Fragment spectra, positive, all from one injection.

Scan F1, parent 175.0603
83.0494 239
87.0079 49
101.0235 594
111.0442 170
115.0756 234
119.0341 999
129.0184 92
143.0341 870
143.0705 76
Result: Composition C7H11O5+; not identified further. Class: Keto acids and derivatives. Estimated probability 1.00. Elutes at 3.6 min.
Annotated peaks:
  83.0494 C5H7O+ (C2H4O4 lost)
  87.0079 C3H3O3+ (C4H8O2 lost)
  101.0235 C4H5O3+ (C3H6O2 lost)
  111.0442 C6H7O2+ (CH2O2 + H2O lost)
  119.0341 C4H7O4+ (C3H4O lost)
  129.0184 C5H5O4+ (C2H6O lost)
  143.0341 C6H7O4+ (CH4O lost)

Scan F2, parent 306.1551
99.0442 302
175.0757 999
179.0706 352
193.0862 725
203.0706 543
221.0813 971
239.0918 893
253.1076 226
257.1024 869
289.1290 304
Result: Likely formula C13H20O7 ([M+NH4]+, ion C13H24NO7+). Estimated probability 0.99. Elutes at 3.6 min.
Annotated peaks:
  99.0442 C5H7O2+
  175.0757 C11H11O2+ (C2H13NO5 lost)
  179.0706 C10H11O3+ (C3H13NO4 lost)
  193.0862 C11H13O3+ (C2H11NO4 lost)
  203.0706 C12H11O3+ (CH13NO4 lost)
  221.0813 C12H13O4+ (CH11NO3 lost)
  239.0918 C12H15O5+ (CH9NO2 lost)
  253.1076 C13H17O5+ (2 H2O + NH3 lost)
  257.1024 C12H17O6+ (CH7NO lost)
  289.1290 C13H21O7+ (NH3 lost)

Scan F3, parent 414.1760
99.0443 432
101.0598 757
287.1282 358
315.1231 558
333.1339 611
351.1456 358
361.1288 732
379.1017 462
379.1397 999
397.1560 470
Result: Likely formula C19H24O9 ([M+NH4]+, ion C19H28NO9+). Estimated probability 0.98. Elutes at 3.7 min.
Annotated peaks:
  99.0443 C5H7O2+
  101.0598 C5H9O2+
  287.1282 C17H19O4+ (C2H9NO5 lost)
  315.1231 C18H19O5+ (CH9NO4 lost)
  333.1339 C18H21O6+ (CH7NO3 lost)
  361.1288 C19H21O7+ (2 H2O + NH3 lost)
  379.1397 C19H23O8+ (H2O + NH3 lost)

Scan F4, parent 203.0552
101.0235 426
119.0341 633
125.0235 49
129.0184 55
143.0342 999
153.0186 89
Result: Composition C8H11O6+; not identified further. Estimated probability 1.00. Elutes at 3.7 min.
Annotated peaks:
  101.0235 C4H5O3+ (C4H6O3 lost)
  119.0341 C4H7O4+ (C4H4O2 lost)
  125.0235 C6H5O3+ (C2H6O3 lost)
  129.0184 C5H5O4+ (C3H6O2 lost)
  143.0342 C6H7O4+ (C2H4O2 lost)
  153.0186 C7H5O4+ (CH6O2 lost)

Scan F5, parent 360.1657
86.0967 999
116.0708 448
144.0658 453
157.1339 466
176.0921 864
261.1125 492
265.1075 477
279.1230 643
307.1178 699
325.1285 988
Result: Composition C16H26NO8+; not identified further. Estimated probability 0.97. Elutes at 3.7 min.
Annotated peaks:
  176.0921 C7H14NO4+ (C9H12O4 lost)
  261.1125 C15H17O4+ (CH9NO4 lost)
  265.1075 C14H17O5+ (C2H9NO3 lost)
  279.1230 C15H19O5+ (CH7NO3 lost)
  307.1178 C16H19O6+ (2 H2O + NH3 lost)
  325.1285 C16H21O7+ (H2O + NH3 lost)

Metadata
Source given for the study: Ocean Environmental Samples
Mass spectrometer: Q Exactive
Method: Q Exactive
Title: 220420 EcoHABMBARI0421 EnvMetabOrbi
Keywords: Ocean
